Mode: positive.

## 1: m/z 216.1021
198.091:100[C13H12NO+] 81.034:91[C5H5O+] 216.102:72[precursor] 80.050:39[C5H6N+] 175.087:28 155.070:26 111.044:25[C6H7O2+] 173.081:23 199.087:18 94.065:18[C6H8N+] 199.096:16 188.071:15[C11H10NO2+] 189.102:15 108.044:12[C6H6NO+] 80.948:12 122.060:11[C7H8NO+] 95.049:9[C6H7O+] 190.086:9[C11H12NO2+] 95.086:8[C7H11+] 83.049:7[C5H7O+] 176.071:7[C10H10NO2+] 82.065:7[C5H8N+] 150.055:7[C8H8NO2+] 200.071:6[C12H10NO2+] 90.977:6 101.060:6[C5H9O2+] 81.070:5[C6H9+] 160.076:5[C10H10NO+]
Ion formula C13H14NO2+; adduct and structure open. RT 0.9 min.

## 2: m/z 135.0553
135.055:100[precursor] 107.060:32[C6H7N2+] 73.065:15 80.050:8[C5H6N+] 55.935:2 108.064:2 89.060:2 106.053:2 125.003:2 106.992:1 97.008:1
Ion formula C7H7N2O+; adduct and structure open. RT 0.8 min.

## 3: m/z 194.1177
194.118:100[precursor] 135.044:37[C8H7O2+] 58.066:16[C3H8N+] 89.060:14 148.076:9[C9H10NO+] 81.034:7[C5H5O+] 108.044:7[C6H6NO+] 134.060:7[C8H8NO+] 98.060:7[C5H8NO+] 176.071:6 138.066:6 80.050:6[C5H6N+] 136.047:6 149.071:6 95.049:5[C6H7O+] 149.060:5[C9H9O2+] 132.081:5[C9H10N+] 107.060:5 126.055:5[C6H8NO2+] 170.973:4 122.060:4[C7H8NO+] 149.961:4 136.021:4 110.060:4[C6H8NO+] 179.799:4 177.066:4 116.903:4 106.065:4[C7H8N+]
Ion formula C11H16NO2+; adduct and structure open. RT 0.9 min.
Candidates, with the chance of each: 0.21 (3-carboxyphenyl)methyl-trimethylazanium, C[N+](C)(C)Cc1cccc(C(=O)O)c1 as [M]+ | 0.15 (4-carboxyphenyl)methyl-trimethylazanium, C[N+](C)(C)Cc1ccc(C(=O)O)cc1 as [M]+ | 0.08 1,3-Benzodioxolylbutanamine, CCC(N)Cc1ccc2c(c1)OCO2 as [M+H]+ | 0.03 C[N+](C)(C)Cc1ccc2c(c1)OCO2 as [M]+ (in silico) | 0.53 none of these

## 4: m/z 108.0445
108.044:100[precursor] 80.050:67[C5H6N+] 81.034:29[C5H5O+] 53.039:21[C4H5+] 82.065:11 96.044:8 68.013:7[C3H2NO+] 55.018:5[C3H3O+] 81.053:4 105.003:3
Ion formula C6H6NO+; adduct and structure open. RT 0.8 min.
Candidates, with the chance of each: 0.09 3-amino-4-hydroxycyclohexa-2,5-dien-1-one, NC1=CC(=O)C=CC1O as [M+H-H2O]+ | 0.05 Pyridine-3-carbaldehyde, O=Cc1cccnc1 as [M+H]+ | 0.86 none of these

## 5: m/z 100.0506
73.040:100[C2H5N2O+] 100.051:55[precursor] 55.055:20 57.045:17[C2H5N2+] 83.049:16 83.024:11[C3H3N2O+] 82.065:9 88.004:5 60.045:5[C2H6NO+] 56.965:5 59.061:4
C3H6N3O+; most likely C3H5N3O as [M+H]+. No structure assigned. RT 0.8 min.
Candidates for C3H5N3O [M+H]+, with the chance of each: 0.13 cyanomethylurea, N#CCNC(N)=O | 0.07 5-amino-1H-imidazol-4-ol, Nc1[nH]cnc1O | 0.06 N=C1OC(=N)C1N (in silico) | 0.05 4-amino-1,3-dihydroimidazol-2-one, Nc1c[nH]c(=O)[nH]1 | 0.05 2,5-dihydro-1H-1,3,5-triazin-6-one, O=C1NC=NCN1 | 0.64 none of these

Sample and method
MS platform: Q Exactive
Run type: pooled QC
Method: pooled QC mix
